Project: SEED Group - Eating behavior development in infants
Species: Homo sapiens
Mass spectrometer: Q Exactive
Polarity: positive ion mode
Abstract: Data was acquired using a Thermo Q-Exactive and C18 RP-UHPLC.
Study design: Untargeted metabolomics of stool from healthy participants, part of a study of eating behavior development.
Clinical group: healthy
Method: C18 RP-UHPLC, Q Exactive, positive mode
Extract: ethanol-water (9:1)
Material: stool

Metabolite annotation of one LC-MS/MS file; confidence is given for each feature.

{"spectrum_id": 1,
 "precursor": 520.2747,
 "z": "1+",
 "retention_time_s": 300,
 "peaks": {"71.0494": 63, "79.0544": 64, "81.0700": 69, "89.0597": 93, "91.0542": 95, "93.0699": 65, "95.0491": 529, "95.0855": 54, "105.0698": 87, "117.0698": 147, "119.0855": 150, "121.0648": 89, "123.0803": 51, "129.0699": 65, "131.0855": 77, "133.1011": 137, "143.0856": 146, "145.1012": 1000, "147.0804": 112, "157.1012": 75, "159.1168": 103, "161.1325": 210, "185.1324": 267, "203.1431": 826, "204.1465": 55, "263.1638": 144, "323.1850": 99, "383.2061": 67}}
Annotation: Ion C24H42NO11+, likely [M+NH4]+ of C24H38O11; structure open. (p = 0.93).
Peaks:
  71.0494 C4H7O+
  79.0544 C6H7+
  81.0700 C6H9+
  89.0597 C4H9O2+
  91.0542 C7H7+
  93.0699 C7H9+
  95.0491 C6H7O+
  95.0855 C7H11+
  105.0698 C8H9+
  117.0698 C9H9+
  119.0855 C9H11+
  121.0648 C8H9O+
  123.0803 C8H11O+
  129.0699 C10H9+
  131.0855 C10H11+
  143.0856 C11H11+
  145.1012 C11H13+
  147.0804 C10H11O+
  157.1012 C12H13+
  159.1168 C12H15+
  161.1325 C12H17+
  185.1324 C14H17+
  203.1431 C14H19O+
  263.1638 C16H23O3+
  323.1850 C18H27O5+
  383.2061 C20H31O7+

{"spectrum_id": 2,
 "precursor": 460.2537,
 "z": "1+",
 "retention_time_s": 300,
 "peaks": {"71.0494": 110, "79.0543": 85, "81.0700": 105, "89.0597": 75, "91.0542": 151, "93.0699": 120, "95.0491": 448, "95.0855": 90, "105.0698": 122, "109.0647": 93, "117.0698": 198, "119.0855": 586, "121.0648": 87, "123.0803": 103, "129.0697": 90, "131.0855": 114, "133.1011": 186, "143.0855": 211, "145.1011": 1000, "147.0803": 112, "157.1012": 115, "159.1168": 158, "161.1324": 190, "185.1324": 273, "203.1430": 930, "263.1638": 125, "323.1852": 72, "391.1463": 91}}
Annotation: Ion C22H38NO9+, likely [M+NH4]+ of C22H34O9; structure open. (p = 0.96).
Peaks:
  71.0494 C4H7O+
  79.0543 C6H7+
  81.0700 C6H9+
  89.0597 C4H9O2+
  91.0542 C7H7+
  93.0699 C7H9+
  95.0491 C6H7O+
  95.0855 C7H11+
  105.0698 C8H9+
  109.0647 C7H9O+
  117.0698 C9H9+
  119.0855 C9H11+
  121.0648 C8H9O+
  123.0803 C8H11O+
  129.0697 C10H9+
  131.0855 C10H11+
  143.0855 C11H11+
  145.1011 C11H13+
  147.0803 C10H11O+
  157.1012 C12H13+
  159.1168 C12H15+
  161.1324 C12H17+
  185.1324 C14H17+
  203.1430 C14H19O+
  263.1638 C16H23O3+
  323.1852 C18H27O5+

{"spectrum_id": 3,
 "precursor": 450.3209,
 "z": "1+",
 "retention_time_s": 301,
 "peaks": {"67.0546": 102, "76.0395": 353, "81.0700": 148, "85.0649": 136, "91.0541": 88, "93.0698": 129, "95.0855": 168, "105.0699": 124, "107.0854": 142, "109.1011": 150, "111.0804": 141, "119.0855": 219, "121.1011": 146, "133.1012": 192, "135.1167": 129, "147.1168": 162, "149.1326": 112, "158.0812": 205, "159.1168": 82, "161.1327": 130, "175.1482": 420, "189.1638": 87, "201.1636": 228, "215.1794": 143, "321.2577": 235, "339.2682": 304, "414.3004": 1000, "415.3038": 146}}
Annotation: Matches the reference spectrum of Glycoursodeoxycholic acid. Formula C26H43NO5, ion [M+H]+, structure CC(CCC(=O)NCC(=O)O)C1CCC2C3C(O)CC4CC(O)CCC4(C)C3CCC12C.
Peaks:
  67.0546 C5H7+
  76.0395 C2H6NO2+
  81.0700 C6H9+
  85.0649 C5H9O+
  91.0541 C7H7+
  93.0698 C7H9+
  95.0855 C7H11+
  105.0699 C8H9+
  107.0854 C8H11+
  109.1011 C8H13+
  119.0855 C9H11+
  121.1011 C9H13+
  135.1167 C10H15+
  147.1168 C11H15+
  149.1326 C11H17+
  158.0812 C7H12NO3+ (piece *C(C)CCC(=O)NCC(=O)O)
  159.1168 C12H15+
  161.1327 C12H17+
  175.1482 C13H19+
  189.1638 C14H21+
  201.1636 C15H21+
  215.1794 C16H23+
  321.2577 C24H33+
  339.2682 C24H35O+
  414.3004 C26H40NO3+ loss of 2 H2O

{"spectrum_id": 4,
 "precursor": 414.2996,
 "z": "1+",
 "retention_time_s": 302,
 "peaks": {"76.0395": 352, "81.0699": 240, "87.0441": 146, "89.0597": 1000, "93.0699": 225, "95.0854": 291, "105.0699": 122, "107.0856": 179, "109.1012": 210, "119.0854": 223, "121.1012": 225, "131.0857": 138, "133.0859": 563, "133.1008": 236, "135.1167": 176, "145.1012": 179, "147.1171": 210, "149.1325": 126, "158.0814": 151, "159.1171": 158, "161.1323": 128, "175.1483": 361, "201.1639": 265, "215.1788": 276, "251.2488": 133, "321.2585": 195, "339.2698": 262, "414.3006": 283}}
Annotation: The ion is C26H40NO3+. Possibly formed in the source. (p = 1.00).
Peaks:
  76.0395 C2H6NO2+
  81.0699 C6H9+
  87.0441 C4H7O2+
  93.0699 C7H9+
  95.0854 C7H11+
  105.0699 C8H9+
  107.0856 C8H11+
  109.1012 C8H13+
  119.0854 C9H11+
  121.1012 C9H13+
  131.0857 C10H11+
  135.1167 C10H15+
  145.1012 C11H13+
  147.1171 C11H15+
  149.1325 C11H17+
  158.0814 C7H12NO3+
  159.1171 C12H15+
  161.1323 C12H17+
  175.1483 C13H19+
  201.1639 C15H21+
  215.1788 C16H23+
  321.2585 C24H33+ loss of C2H7NO3
  414.3006 precursor

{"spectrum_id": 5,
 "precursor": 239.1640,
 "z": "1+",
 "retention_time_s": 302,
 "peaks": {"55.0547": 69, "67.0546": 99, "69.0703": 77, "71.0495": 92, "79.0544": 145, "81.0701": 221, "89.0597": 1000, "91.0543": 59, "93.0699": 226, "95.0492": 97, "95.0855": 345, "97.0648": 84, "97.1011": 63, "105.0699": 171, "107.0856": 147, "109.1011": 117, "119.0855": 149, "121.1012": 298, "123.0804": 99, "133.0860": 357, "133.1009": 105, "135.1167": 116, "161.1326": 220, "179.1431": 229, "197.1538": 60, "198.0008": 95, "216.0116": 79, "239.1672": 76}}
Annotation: Ion C14H23O3+, likely [M+H]+ of C14H22O3; structure open. (p = 0.94).
Peaks:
  55.0547 C4H7+
  67.0546 C5H7+
  69.0703 C5H9+
  71.0495 C4H7O+
  79.0544 C6H7+
  81.0701 C6H9+
  91.0543 C7H7+
  93.0699 C7H9+
  95.0492 C6H7O+
  95.0855 C7H11+
  97.0648 C6H9O+
  97.1011 C7H13+
  105.0699 C8H9+
  107.0856 C8H11+
  109.1011 C8H13+
  119.0855 C9H11+
  121.1012 C9H13+
  123.0804 C8H11O+
  135.1167 C10H15+
  161.1326 C12H17+ loss of C2H6O3
  179.1431 C12H19O+ loss of C2H4O2
  197.1538 C12H21O2+ loss of C2H2O

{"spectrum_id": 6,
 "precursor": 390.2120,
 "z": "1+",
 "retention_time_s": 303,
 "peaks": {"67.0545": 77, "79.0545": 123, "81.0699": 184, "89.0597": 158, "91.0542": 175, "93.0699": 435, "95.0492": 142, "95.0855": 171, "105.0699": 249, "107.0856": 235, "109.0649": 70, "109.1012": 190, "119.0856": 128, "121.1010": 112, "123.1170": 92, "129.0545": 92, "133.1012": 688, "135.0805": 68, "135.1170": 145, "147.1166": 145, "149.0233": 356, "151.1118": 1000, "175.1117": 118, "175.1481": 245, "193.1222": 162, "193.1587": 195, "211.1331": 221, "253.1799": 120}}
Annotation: Ion C18H32NO8+, likely [M+NH4]+ of C18H28O8; structure open. (p = 0.98).
Peaks:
  67.0545 C5H7+
  79.0545 C6H7+
  81.0699 C6H9+
  89.0597 C4H9O2+
  91.0542 C7H7+
  93.0699 C7H9+
  95.0492 C6H7O+
  95.0855 C7H11+
  105.0699 C8H9+
  107.0856 C8H11+
  109.0649 C7H9O+
  109.1012 C8H13+
  119.0856 C9H11+
  121.1010 C9H13+
  123.1170 C9H15+
  129.0545 C6H9O3+
  135.0805 C9H11O+
  135.1170 C10H15+
  147.1166 C11H15+
  149.0233 C8H5O3+
  151.1118 C10H15O+
  175.1117 C12H15O+
  175.1481 C13H19+
  193.1222 C12H17O2+
  193.1587 C13H21O+
  211.1331 C12H19O3+
  253.1799 C15H25O3+

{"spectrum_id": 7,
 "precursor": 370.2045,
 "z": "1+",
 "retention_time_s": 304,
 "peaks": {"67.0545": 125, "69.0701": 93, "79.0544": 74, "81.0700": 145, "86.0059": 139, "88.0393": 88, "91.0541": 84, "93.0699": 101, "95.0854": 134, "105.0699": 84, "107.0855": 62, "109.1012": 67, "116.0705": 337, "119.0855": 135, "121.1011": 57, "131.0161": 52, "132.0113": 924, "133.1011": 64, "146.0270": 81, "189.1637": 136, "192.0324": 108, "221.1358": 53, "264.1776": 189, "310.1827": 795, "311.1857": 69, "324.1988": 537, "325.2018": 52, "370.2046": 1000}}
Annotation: Ion C19H32NO4S+, likely [M+H]+ of C19H31NO4S; structure open. (p = 0.88).
Peaks:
  67.0545 C5H7+
  69.0701 C5H9+
  79.0544 C6H7+
  81.0700 C6H9+
  86.0059 C3H4NS+
  88.0393 C3H6NO2+
  91.0541 C7H7+
  93.0699 C7H9+
  95.0854 C7H11+
  105.0699 C8H9+
  107.0855 C8H11+
  109.1012 C8H13+
  116.0705 C5H10NO2+
  119.0855 C9H11+
  121.1011 C9H13+
  131.0161 C5H7O2S+
  132.0113 C4H6NO2S+
  146.0270 C5H8NO2S+
  189.1637 C14H21+
  192.0324 C6H10NO4S+
  264.1776 C16H26NS+
  310.1827 C17H28NO2S+ loss of C2H4O2
  324.1988 C18H30NO2S+ loss of CH2O2
  370.2046 precursor

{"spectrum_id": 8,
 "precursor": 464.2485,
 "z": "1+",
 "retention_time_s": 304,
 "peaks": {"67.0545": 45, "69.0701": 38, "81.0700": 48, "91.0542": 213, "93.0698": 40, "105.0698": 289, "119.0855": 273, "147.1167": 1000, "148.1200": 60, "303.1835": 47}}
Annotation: Ion C21H38NO10+, likely [M+NH4]+ of C21H34O10; structure open. Likely class: Carboxylic acids and derivatives. (p = 0.95).
Peaks:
  67.0545 C5H7+
  81.0700 C6H9+
  91.0542 C7H7+
  93.0698 C7H9+
  105.0698 C8H9+
  119.0855 C9H11+
  147.1167 C11H15+

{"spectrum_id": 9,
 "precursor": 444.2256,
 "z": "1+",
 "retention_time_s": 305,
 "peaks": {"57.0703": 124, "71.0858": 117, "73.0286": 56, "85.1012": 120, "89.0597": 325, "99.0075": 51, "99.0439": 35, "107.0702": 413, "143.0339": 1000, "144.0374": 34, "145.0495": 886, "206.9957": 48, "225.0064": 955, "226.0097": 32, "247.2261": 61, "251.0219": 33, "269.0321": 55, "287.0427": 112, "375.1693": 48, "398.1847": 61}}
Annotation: Ion C18H38NO9S+, likely [M+NH4]+ of C18H34O9S; structure open. (p = 0.97).
Peaks:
  57.0703 C4H9+
  71.0858 C5H11+
  73.0286 C3H5O2+
  85.1012 C6H13+
  89.0597 C4H9O2+
  99.0075 C4H3O3+
  107.0702 C4H11O3+
  143.0339 C6H7O4+
  145.0495 C6H9O4+
  206.9957 C6H7O6S+
  225.0064 C6H9O7S+
  247.2261 C14H31O3+
  287.0427 C8H15O9S+
  375.1693 C14H31O9S+ loss of C4H7N
  398.1847 C16H32NO8S+ loss of C2H6O
Candidates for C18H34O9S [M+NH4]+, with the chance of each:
  CCCCCCCCCCOCCOCCOC(=O)CC(C(=O)O)S(=O)(=O)O (in silico): 8%
  CCCCCCCCCCOCCOCCOC(=O)C(CC(=O)O)S(=O)(=O)O (in silico): 5%
  none of these: 87%

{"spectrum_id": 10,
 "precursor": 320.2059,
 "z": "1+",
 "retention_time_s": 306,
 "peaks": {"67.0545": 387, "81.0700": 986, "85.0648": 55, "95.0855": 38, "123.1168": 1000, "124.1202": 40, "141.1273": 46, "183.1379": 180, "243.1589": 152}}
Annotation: The ion is C15H30NO6+. (p = 1.00).
Peaks:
  67.0545 C5H7+
  81.0700 C6H9+
  85.0648 C5H9O+
  123.1168 C9H15+
  141.1273 C9H17O+
  183.1379 C11H19O2+
  243.1589 C13H23O4+ loss of C2H7NO2

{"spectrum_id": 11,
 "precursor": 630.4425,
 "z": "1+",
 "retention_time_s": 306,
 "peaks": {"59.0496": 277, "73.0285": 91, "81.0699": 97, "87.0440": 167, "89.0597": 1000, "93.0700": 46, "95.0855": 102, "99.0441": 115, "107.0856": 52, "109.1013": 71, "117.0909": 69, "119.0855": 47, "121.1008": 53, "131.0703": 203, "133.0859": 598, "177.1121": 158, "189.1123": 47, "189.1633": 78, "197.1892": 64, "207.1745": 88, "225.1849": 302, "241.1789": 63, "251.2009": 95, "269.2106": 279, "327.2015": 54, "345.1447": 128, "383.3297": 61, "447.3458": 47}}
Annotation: Ion C30H64NO12+, likely [M+NH4]+ of C30H60O12; structure open. (p = 0.95).
Peaks:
  59.0496 C3H7O+
  73.0285 C3H5O2+
  81.0699 C6H9+
  87.0440 C4H7O2+
  89.0597 C4H9O2+
  93.0700 C7H9+
  95.0855 C7H11+
  99.0441 C5H7O2+
  107.0856 C8H11+
  109.1013 C8H13+
  117.0909 C6H13O2+
  119.0855 C9H11+
  121.1008 C9H13+
  131.0703 C6H11O3+
  177.1121 C8H17O4+
  189.1123 C9H17O4+
  189.1633 C14H21+
  197.1892 C13H25O+
  207.1745 C14H23O+
  225.1849 C14H25O2+
  241.1789 C14H25O3+
  251.2009 C16H27O2+
  269.2106 C16H29O3+
  327.2015 C14H31O8+

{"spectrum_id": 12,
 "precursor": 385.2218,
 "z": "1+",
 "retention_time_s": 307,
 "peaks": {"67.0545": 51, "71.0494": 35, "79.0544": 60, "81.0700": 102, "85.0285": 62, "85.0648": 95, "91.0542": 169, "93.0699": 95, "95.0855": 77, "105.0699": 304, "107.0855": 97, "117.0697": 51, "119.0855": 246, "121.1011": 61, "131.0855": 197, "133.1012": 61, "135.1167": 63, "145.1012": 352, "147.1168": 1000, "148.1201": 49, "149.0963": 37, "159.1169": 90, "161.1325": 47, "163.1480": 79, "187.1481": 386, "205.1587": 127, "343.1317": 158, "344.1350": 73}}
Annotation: Ion C20H33O7+, likely [M+H]+ of C20H32O7; structure open. (p = 0.93).
Peaks:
  67.0545 C5H7+
  79.0544 C6H7+
  81.0700 C6H9+
  85.0285 C4H5O2+
  85.0648 C5H9O+
  91.0542 C7H7+
  93.0699 C7H9+
  95.0855 C7H11+
  105.0699 C8H9+
  107.0855 C8H11+
  117.0697 C9H9+
  119.0855 C9H11+
  121.1011 C9H13+
  131.0855 C10H11+
  135.1167 C10H15+
  145.1012 C11H13+
  147.1168 C11H15+
  159.1169 C12H15+
  161.1325 C12H17+
  163.1480 C12H19+
  187.1481 C14H19+
  205.1587 C14H21O+
